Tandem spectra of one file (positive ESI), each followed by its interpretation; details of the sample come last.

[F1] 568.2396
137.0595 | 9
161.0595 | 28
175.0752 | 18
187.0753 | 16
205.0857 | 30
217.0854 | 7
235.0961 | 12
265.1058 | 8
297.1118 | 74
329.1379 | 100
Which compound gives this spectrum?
C27H38NO12+; most likely C27H34O12 as [M+NH4]+. No structure assigned. Retention time: 4.6 min.
Fragment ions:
- m/z 137.0595 C8H9O2+
- m/z 161.0595 C10H9O2+
- m/z 175.0752 C11H11O2+
- m/z 187.0753 C12H11O2+
- m/z 205.0857 C12H13O3+
- m/z 217.0854 C13H13O3+
- m/z 235.0961 C13H15O4+
- m/z 297.1118 C18H17O4+
- m/z 329.1379 C19H21O5+

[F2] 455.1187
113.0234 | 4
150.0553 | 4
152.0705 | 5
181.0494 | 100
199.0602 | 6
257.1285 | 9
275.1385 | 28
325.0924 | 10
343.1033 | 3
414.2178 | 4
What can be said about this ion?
C20H23O12+; most likely C20H22O12 as [M+H]+. No structure assigned. Retention time: 4.3 min.
Fragment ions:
- m/z 181.0494 C9H9O4+
- m/z 199.0602 C9H11O5+
- m/z 325.0924 C15H17O8+ (C5H6O4 lost)
Structure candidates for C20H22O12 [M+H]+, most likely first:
- 41% COc1cc(C(=O)OCC2OC(Oc3coccc3=O)C(O)C(O)C2O)cc(OC)c1O
- 59% none of these

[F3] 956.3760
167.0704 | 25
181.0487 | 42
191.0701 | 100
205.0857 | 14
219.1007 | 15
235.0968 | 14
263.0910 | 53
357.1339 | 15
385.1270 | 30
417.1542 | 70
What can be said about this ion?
C44H62NO22+; most likely C44H58O22 as [M+NH4]+. No structure assigned. Retention time: 4.3 min.
Fragment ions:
- m/z 167.0704 C9H11O3+
- m/z 191.0701 C11H11O3+
- m/z 205.0857 C12H13O3+
- m/z 219.1007 C13H15O3+
- m/z 235.0968 C13H15O4+
- m/z 263.0910 C14H15O5+
- m/z 357.1339 C20H21O6+
- m/z 385.1270 C21H21O7+
- m/z 417.1542 C22H25O8+

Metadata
Organism or sample type: Satureja montana
Mass spectrometer: Orbitrap Fusion
Setting: botanical garden, adult live plants
Material: leaf
Data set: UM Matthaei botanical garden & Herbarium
Keywords: Plant peptides
